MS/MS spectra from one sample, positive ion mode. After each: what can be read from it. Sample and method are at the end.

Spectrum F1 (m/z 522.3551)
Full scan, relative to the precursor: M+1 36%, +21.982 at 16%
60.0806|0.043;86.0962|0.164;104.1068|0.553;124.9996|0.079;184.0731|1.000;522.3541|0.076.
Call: Level 3: LPC 18:1 | C26H52NO7P | [M+H]+. The chain is known only by its carbons and double bonds. Retention 2.4 min. Energy setting: 35.
Annotated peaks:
  522.3541 = precursor
  184.0731 = C5H15NO4P+
  124.9996 = C2H6O4P+
  104.1068 = C5H14NO+
  86.0962 = C5H12N+
  60.0806 = C3H10N+

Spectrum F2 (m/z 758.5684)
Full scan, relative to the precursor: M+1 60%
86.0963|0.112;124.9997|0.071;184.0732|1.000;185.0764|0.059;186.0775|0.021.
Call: Level 3: PC 34:2 | C42H80NO8P | [M+H]+. Retention 2.3 min. Energy setting: 35.
Annotated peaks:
  184.0732 = C5H15NO4P+
  124.9997 = C2H6O4P+
  86.0963 = C5H12N+

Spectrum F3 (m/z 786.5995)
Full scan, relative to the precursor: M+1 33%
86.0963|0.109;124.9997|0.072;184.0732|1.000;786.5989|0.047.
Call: Fragments are those of a phosphatidylcholine. Mass fits PC 36:2, C44H84NO8P, as [M+H]+. Sum composition; the individual chains are not resolved. Retention 2.3 min. Energy setting: 35.
Annotated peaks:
  786.5989 = precursor
  184.0732 = C5H15NO4P+
  124.9997 = C2H6O4P+
  86.0963 = C5H12N+

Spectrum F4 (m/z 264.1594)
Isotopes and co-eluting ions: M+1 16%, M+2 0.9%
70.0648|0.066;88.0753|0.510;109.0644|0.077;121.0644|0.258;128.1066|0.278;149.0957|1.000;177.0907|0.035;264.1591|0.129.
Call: Ion formula C15H22NO3+; adduct and structure open. Class: Organooxygen compounds. (p = 1.00). Retention 2.4 min. Energy setting: 35.
Annotated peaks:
  264.1591 = precursor
  149.0957 = C10H13O+
  128.1066 = C7H14NO+
  121.0644 = C8H9O+
  109.0644 = C7H9O+
  88.0753 = C4H10NO+
  70.0648 = C4H8N+

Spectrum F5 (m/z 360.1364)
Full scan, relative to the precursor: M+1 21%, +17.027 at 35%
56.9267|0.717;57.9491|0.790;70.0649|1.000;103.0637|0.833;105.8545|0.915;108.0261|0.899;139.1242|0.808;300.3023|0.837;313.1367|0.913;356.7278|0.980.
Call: Unassigned. Retention 2.3 min. Energy setting: 35.

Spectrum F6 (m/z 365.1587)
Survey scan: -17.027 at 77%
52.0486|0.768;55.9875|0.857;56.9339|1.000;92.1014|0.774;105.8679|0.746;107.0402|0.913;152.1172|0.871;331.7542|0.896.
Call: Not annotated. Retention 2.3 min. Energy setting: 35.

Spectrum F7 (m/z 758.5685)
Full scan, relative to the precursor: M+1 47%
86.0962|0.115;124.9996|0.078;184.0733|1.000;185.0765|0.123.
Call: phosphatidylcholine; PC 34:2; C42H80NO8P; [M+H]+. Only the total of carbons and double bonds is known. Retention 2.4 min. Energy setting: 35.
Annotated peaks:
  184.0733 = C5H15NO4P+
  124.9996 = C2H6O4P+
  86.0962 = C5H12N+

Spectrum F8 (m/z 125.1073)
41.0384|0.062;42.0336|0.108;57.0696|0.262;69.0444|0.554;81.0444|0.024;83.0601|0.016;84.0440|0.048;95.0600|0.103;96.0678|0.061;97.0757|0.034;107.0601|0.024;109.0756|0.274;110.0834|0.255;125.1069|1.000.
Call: Ion formula C7H13N2+; adduct and structure open. Class: Azoles. (p = 1.00). Retention 2.3 min. Energy setting: 35.
Annotated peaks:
  125.1069 = precursor
  109.0756 = C6H9N2+ (CH4 lost)
  97.0757 = C5H9N2+ (C2H4 lost)
  95.0600 = C5H7N2+ (C2H6 lost)
  81.0444 = C4H5N2+ (C3H8 lost)
  69.0444 = C3H5N2+ (C4H8 lost)
  57.0696 = C4H9+ (C3H4N2 lost)
  42.0336 = C2H4N+ (C5H9N lost)
  41.0384 = C3H5+ (C4H8N2 lost)

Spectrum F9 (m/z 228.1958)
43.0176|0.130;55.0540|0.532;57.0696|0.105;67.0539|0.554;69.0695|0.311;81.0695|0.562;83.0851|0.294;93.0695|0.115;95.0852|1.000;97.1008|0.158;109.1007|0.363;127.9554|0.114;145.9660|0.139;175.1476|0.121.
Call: Ion formula C13H26NO2+; adduct and structure open. (p = 1.00). Retention 2.3 min. Energy setting: 35.
Annotated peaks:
  175.1476 = C13H19+ (2 H2O + NH3 lost)
  109.1007 = C8H13+
  97.1008 = C7H13+
  95.0852 = C7H11+
  93.0695 = C7H9+
  83.0851 = C6H11+
  81.0695 = C6H9+
  69.0695 = C5H9+
  67.0539 = C5H7+
  57.0696 = C4H9+
  55.0540 = C4H7+
  43.0176 = C2H3O+

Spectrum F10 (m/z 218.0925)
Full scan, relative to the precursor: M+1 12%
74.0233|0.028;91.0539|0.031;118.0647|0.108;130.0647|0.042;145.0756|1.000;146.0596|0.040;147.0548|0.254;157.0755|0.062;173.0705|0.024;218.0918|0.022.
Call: C11H12N3O2+; most likely C11H11N3O2 as [M+H]+. No structure assigned. (p = 0.86). Retention 2.3 min. Energy setting: 35.
Annotated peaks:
  218.0918 = precursor
  157.0755 = C10H9N2+ (CH3NO2 lost)
  147.0548 = C8H7N2O+ (C3H5NO lost)
  146.0596 = C9H8NO+ (C2H4N2O lost)
  145.0756 = C9H9N2+ (C2H3NO2 lost)
  130.0647 = C9H8N+ (C2H4N2O2 lost)
  118.0647 = C8H8N+

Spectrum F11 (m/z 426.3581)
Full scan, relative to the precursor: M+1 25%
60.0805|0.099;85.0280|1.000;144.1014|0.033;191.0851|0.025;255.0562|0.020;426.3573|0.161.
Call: Ion formula C25H48NO4+; adduct and structure open. Class: Fatty Acyls. (p = 1.00). Retention 2.3 min. Energy setting: 35.
Annotated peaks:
  426.3573 = precursor
  85.0280 = C4H5O2+
  60.0805 = C3H10N+

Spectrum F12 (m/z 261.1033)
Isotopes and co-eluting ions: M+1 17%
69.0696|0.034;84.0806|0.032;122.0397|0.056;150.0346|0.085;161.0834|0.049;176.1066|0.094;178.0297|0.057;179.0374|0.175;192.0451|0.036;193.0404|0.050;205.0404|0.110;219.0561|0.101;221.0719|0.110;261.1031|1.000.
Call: Ion formula C14H14FN2O2+; adduct and structure open. May be an in-source fragment. (p = 0.98). Retention 2.3 min. Energy setting: 35.
Annotated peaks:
  261.1031 = precursor
  221.0719 = C11H10FN2O2+ (C3H4 lost)
  219.0561 = C11H8FN2O2+ (C3H6 lost)
  205.0404 = C10H6FN2O2+ (C4H8 lost)
  193.0404 = C9H6FN2O2+ (C5H8 lost)
  192.0451 = C10H7FNO2+ (C4H7N lost)
  179.0374 = C9H6FNO2+•
  178.0297 = C9H5FNO2+ (C5H9N lost)
  176.1066 = C11H14NO+ (C3FNO lost)
  150.0346 = C8H5FNO+
  122.0397 = C7H5FN+
  84.0806 = C5H10N+
  69.0696 = C5H9+

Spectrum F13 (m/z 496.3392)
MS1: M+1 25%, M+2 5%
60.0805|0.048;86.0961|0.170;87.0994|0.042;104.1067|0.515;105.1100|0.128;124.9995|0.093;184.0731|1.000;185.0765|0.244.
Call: [M+H]+ of LPC 16:0, C24H50NO7P (rule-based lipid annotation). The spectrum gives chain length, not branching or attachment site. Retention 2.3 min. Energy setting: 35.
Annotated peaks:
  184.0731 = C5H15NO4P+
  124.9995 = C2H6O4P+
  104.1067 = C5H14NO+
  86.0961 = C5H12N+
  60.0805 = C3H10N+

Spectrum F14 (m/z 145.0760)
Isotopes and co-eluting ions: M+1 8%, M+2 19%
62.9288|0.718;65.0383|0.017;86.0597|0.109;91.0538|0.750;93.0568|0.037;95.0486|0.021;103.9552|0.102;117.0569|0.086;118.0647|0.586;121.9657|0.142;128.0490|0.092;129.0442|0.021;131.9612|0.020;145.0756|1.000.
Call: C9H9N2+; most likely C9H8N2 as [M+H]+. No structure assigned. (p = 0.99). Retention 2.3 min. Energy setting: 35.
Candidates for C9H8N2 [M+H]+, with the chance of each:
  25% 3-Aminoquinoline, Nc1cnc2ccccc2c1
  6% 5-aminoisoquinoline, Nc1cccc2cnccc12
  69% none of these
Annotated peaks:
  145.0756 = precursor
  128.0490 = C9H6N+ (NH3 lost)
  118.0647 = C8H8N+ (HCN lost)
  117.0569 = C8H7N+•
  91.0538 = C7H7+ (C2H2N2 lost)

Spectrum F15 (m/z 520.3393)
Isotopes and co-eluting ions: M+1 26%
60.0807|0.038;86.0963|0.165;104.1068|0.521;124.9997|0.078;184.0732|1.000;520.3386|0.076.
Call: Level 3: LPC 18:2 | C26H50NO7P | [M+H]+. The chain is known only by its carbons and double bonds. Retention 2.3 min. Energy setting: 35.
Annotated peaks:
  520.3386 = precursor
  184.0732 = C5H15NO4P+
  124.9997 = C2H6O4P+
  104.1068 = C5H14NO+
  86.0963 = C5H12N+

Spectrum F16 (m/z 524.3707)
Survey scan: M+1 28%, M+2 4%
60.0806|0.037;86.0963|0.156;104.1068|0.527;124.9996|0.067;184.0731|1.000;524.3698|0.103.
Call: Fragments are those of a lysophosphatidylcholine. Mass fits LPC 18:0, C26H54NO7P, as [M+H]+. Branching and the place of the chain on the backbone are not determined. Retention 2.3 min. Energy setting: 35.
Annotated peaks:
  524.3698 = precursor
  184.0731 = C5H15NO4P+
  124.9996 = C2H6O4P+
  104.1068 = C5H14NO+
  86.0963 = C5H12N+

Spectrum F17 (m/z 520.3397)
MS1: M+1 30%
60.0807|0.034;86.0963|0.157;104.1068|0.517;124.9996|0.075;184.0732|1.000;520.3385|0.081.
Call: Level 3: LPC 18:2 | C26H50NO7P | [M+H]+. The chain is known only by its carbons and double bonds. Retention 2.4 min. Energy setting: 35.
Annotated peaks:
  520.3385 = precursor
  184.0732 = C5H15NO4P+
  124.9996 = C2H6O4P+
  104.1068 = C5H14NO+
  86.0963 = C5H12N+

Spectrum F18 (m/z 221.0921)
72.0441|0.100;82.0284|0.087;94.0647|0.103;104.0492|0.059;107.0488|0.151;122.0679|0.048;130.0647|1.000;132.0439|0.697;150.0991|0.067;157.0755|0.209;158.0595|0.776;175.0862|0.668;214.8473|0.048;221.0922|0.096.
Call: C11H13N2O3+; most likely C11H12N2O3 as [M+H]+. No structure assigned. (p = 0.99). Retention 2.3 min. Energy setting: 35.
Candidates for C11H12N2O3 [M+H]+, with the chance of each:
  47% Oxindolylalanine, NC(CC1C(=O)Nc2ccccc21)C(=O)O
  7% O=C(O)C1CC2c3ccccc3NOC2N1
  4% O=C(O)C1CC2(O)c3ccccc3NC2N1
  4% O=C(O)C1NC2Nc3ccccc3C2C1O
  38% none of these
Annotated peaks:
  221.0922 = precursor
  175.0862 = C10H11N2O+ (CH2O2 lost)
  158.0595 = C10H8NO+ (CH5NO2 lost)
  157.0755 = C10H9N2+ (CH2O2 + H2O lost)
  132.0439 = C8H6NO+ (C3H7NO2 lost)
  130.0647 = C9H8N+ (C2H5NO3 lost)
  107.0488 = C7H7O+
  104.0492 = C7H6N+
  94.0647 = C6H8N+
  82.0284 = C4H4NO+
  72.0441 = C3H6NO+

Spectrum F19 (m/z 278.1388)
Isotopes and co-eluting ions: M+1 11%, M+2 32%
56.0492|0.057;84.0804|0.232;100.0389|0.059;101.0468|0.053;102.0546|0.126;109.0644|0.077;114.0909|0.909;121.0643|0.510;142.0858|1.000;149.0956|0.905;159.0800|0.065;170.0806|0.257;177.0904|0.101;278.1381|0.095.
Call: C15H20NO4+; most likely C15H19NO4 as [M+H]+. No structure assigned. Class: Carboxylic acids and derivatives. (p = 0.97). Retention 2.3 min. Energy setting: 35.
Annotated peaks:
  278.1381 = precursor
  177.0904 = C11H13O2+
  170.0806 = C8H12NO3+
  159.0800 = C11H11O+
  149.0956 = C10H13O+
  142.0858 = C7H12NO2+
  121.0643 = C8H9O+
  114.0909 = C6H12NO+
  109.0644 = C7H9O+
  102.0546 = C4H8NO2+
  100.0389 = C4H6NO2+
  84.0804 = C5H10N+
  56.0492 = C3H6N+

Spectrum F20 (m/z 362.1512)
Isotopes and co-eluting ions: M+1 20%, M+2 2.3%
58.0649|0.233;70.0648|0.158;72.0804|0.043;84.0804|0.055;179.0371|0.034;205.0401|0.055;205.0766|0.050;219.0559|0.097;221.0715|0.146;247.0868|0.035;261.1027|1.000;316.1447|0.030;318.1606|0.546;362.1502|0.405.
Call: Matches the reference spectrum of Levofloxacin. Formula C18H20FN3O4, ion [M+H]+, structure CC1COc2c(N3CCN(C)CC3)c(F)cc3c(=O)c(C(=O)O)cn1c23. Belongs to Organoheterocyclic compounds > Quinolines and derivatives. Retention 2.4 min. Energy setting: 35.
Annotated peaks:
  362.1502 = precursor
  318.1606 = C17H21FN3O2+ (CO2 lost)
  316.1447 = C17H19FN3O2+ (CH2O2 lost)
  261.1027 = C14H14FN2O2+
  247.0868 = C13H12FN2O2+
  221.0715 = C11H10FN2O2+
  219.0559 = C11H8FN2O2+
  205.0766 = C11H10FN2O+
  205.0401 = C10H6FN2O2+
  84.0804 = C5H10N+
  72.0804 = C4H10N+
  70.0648 = C4H8N+
  58.0649 = C3H8N+

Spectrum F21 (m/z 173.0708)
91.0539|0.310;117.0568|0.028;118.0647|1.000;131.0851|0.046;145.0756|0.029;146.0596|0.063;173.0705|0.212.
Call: C10H9N2O+; most likely C10H8N2O as [M+H]+. No structure assigned. (p = 0.92). Retention 2.3 min. Energy setting: 35.
Annotated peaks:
  173.0705 = precursor
  146.0596 = C9H8NO+ (HCN lost)
  118.0647 = C8H8N+ (C2HNO lost)
  91.0539 = C7H7+ (C3H2N2O lost)

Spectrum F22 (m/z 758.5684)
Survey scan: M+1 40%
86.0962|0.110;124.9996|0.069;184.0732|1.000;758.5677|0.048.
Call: Lipid PC 34:2 (C42H80NO8P, [M+H]+); chains and positions are not fixed. (p = 0.98). Retention 2.4 min. Energy setting: 35.
Annotated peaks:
  758.5677 = precursor
  184.0732 = C5H15NO4P+
  124.9996 = C2H6O4P+
  86.0962 = C5H12N+

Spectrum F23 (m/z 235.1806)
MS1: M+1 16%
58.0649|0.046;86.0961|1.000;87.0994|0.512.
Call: C14H23N2O+; most likely C14H22N2O as [M+H]+. No structure assigned. Class: Benzene and substituted derivatives. (p = 0.99). Retention 2.3 min. Energy setting: 35.
Annotated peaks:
  86.0961 = C5H12N+
  58.0649 = C3H8N+

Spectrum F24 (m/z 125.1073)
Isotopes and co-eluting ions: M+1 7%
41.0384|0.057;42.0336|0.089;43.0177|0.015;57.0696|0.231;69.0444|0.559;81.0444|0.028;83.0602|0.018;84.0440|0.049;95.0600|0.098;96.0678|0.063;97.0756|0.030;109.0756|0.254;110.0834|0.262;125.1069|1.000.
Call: Ion formula C7H13N2+; adduct and structure open. Class: Azoles. (p = 1.00). Retention 2.4 min. Energy setting: 35.
Annotated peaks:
  125.1069 = precursor
  109.0756 = C6H9N2+ (CH4 lost)
  97.0756 = C5H9N2+ (C2H4 lost)
  95.0600 = C5H7N2+ (C2H6 lost)
  81.0444 = C4H5N2+ (C3H8 lost)
  69.0444 = C3H5N2+ (C4H8 lost)
  57.0696 = C4H9+ (C3H4N2 lost)
  42.0336 = C2H4N+ (C5H9N lost)
  41.0384 = C3H5+ (C4H8N2 lost)

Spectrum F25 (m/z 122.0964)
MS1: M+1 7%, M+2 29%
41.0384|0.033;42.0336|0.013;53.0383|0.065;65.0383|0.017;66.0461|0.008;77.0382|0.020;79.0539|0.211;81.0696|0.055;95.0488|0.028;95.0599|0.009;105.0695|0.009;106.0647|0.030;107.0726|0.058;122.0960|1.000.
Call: C8H12N+; most likely C8H11N as [M+H]+. No structure assigned. Class: Pyridines and derivatives. (p = 0.98). Retention 2.3 min. Energy setting: 35.
Candidates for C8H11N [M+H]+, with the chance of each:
  38% 2,4,6-Trimethylpyridine, Cc1cc(C)nc(C)c1
  15% 2,3,6-trimethylpyridine, Cc1ccc(C)c(C)n1
  47% none of these
Annotated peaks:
  122.0960 = precursor
  107.0726 = C7H9N+•
  106.0647 = C7H8N+ (CH4 lost)
  105.0695 = C8H9+ (NH3 lost)
  81.0696 = C6H9+ (C2H3N lost)
  79.0539 = C6H7+ (C2H5N lost)
  77.0382 = C6H5+ (C2H7N lost)
  65.0383 = C5H5+ (C3H7N lost)
  53.0383 = C4H5+ (C4H7N lost)
  42.0336 = C2H4N+ (C6H8 lost)
  41.0384 = C3H5+ (C5H7N lost)

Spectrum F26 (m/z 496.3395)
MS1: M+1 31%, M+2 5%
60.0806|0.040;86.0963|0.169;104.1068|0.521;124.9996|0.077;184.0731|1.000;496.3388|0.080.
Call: Level 3: LPC 16:0 | C24H50NO7P | [M+H]+. Retention 2.3 min. Energy setting: 35.
Annotated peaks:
  496.3388 = precursor
  184.0731 = C5H15NO4P+
  124.9996 = C2H6O4P+
  104.1068 = C5H14NO+
  86.0963 = C5H12N+

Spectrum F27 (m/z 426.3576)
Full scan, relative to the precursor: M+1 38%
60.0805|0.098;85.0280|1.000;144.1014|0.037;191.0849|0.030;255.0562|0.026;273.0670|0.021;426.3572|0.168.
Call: Ion formula C25H48NO4+; adduct and structure open. Class: Fatty Acyls. (p = 1.00). Retention 2.4 min. Energy setting: 35.
Annotated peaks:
  426.3572 = precursor
  85.0280 = C4H5O2+
  60.0805 = C3H10N+

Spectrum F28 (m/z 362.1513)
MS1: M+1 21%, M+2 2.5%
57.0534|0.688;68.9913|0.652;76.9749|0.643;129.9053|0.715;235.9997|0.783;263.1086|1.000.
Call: No annotation. Retention 2.3 min. Energy setting: 35.

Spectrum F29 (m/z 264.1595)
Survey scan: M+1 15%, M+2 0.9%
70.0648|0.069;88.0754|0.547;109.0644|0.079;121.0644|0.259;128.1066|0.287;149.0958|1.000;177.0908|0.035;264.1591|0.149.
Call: Ion formula C15H22NO3+; adduct and structure open. Class: Organooxygen compounds. (p = 1.00). Retention 2.3 min. Energy setting: 35.
Annotated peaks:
  264.1591 = precursor
  149.0958 = C10H13O+
  128.1066 = C7H14NO+
  121.0644 = C8H9O+
  109.0644 = C7H9O+
  88.0754 = C4H10NO+
  70.0648 = C4H8N+

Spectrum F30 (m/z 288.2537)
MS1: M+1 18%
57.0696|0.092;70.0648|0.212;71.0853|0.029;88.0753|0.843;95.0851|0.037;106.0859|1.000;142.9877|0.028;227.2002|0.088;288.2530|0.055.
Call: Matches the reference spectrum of Lauryl diethanolamide. Formula C16H33NO3, ion [M+H]+, structure CCCCCCCCCCCC(=O)N(CCO)CCO. Chain isomers are possible. Class: Lipids and lipid-like molecules / Fatty Acyls. Retention 2.4 min. Energy setting: 35.
Annotated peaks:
  288.2530 = precursor
  227.2002 = C14H27O2+ (C2H7NO lost)
  106.0859 = C4H12NO2+
  95.0851 = C7H11+
  88.0753 = C4H10NO+
  71.0853 = C5H11+
  70.0648 = C4H8N+
  57.0696 = C4H9+

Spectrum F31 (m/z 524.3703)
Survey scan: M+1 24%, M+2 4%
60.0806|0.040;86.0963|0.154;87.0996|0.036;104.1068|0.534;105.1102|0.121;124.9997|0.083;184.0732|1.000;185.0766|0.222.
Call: lysophosphatidylcholine; LPC 18:0; C26H54NO7P; [M+H]+. Branching and the place of the chain on the backbone are not determined. Retention 2.3 min. Energy setting: 35.
Annotated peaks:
  184.0732 = C5H15NO4P+
  124.9997 = C2H6O4P+
  104.1068 = C5H14NO+
  86.0963 = C5H12N+
  60.0806 = C3H10N+

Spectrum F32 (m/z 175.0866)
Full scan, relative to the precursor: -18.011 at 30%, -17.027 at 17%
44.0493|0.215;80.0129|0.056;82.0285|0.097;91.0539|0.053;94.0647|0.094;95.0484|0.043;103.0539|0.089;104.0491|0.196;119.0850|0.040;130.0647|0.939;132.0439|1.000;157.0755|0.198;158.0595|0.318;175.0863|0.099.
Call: Ion formula C10H11N2O+; adduct and structure open. May be an in-source fragment. (p = 1.00). Retention 2.3 min. Energy setting: 35.
Annotated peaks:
  175.0863 = precursor
  158.0595 = C10H8NO+ (NH3 lost)
  157.0755 = C10H9N2+ (H2O lost)
  132.0439 = C8H6NO+ (C2H5N lost)
  130.0647 = C9H8N+ (CH3NO lost)
  119.0850 = C9H11+ (CN2O lost)
  104.0491 = C7H6N+ (C3H5NO lost)
  103.0539 = C8H7+ (C2H4N2O lost)
  95.0484 = C6H7O+ (C4H4N2 lost)
  94.0647 = C6H8N+ (C4H3NO lost)
  91.0539 = C7H7+ (C3H4N2O lost)
  82.0285 = C4H4NO+ (C6H7N lost)
  80.0129 = C4H2NO+ (C6H9N lost)
  44.0493 = C2H6N+

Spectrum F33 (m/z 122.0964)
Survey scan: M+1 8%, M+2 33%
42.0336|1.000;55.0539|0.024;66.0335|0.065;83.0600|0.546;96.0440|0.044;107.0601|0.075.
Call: C8H12N+; most likely C8H11N as [M+H]+. No structure assigned. (p = 0.94). Retention 2.3 min. Energy setting: 35.
Candidates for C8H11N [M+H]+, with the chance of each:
  9% Phenethylamine, NCCc1ccccc1
  4% 2,6-Xylidine, Cc1cccc(C)c1N
  87% none of these
Annotated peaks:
  66.0335 = C4H4N+ (C4H8 lost)
  42.0336 = C2H4N+ (C6H8 lost)

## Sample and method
Organism or sample type: Homo sapiens
Acquired on: Thermo Orbitrap Fusion Lumos Tribrid
Method: HILIC positive
Clinical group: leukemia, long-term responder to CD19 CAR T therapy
Time: day 28 after CAR T infusion
Material: bone marrow serum
Treatment: CD19 CAR T cell therapy
Sample: outcome: Long-term responders
Study: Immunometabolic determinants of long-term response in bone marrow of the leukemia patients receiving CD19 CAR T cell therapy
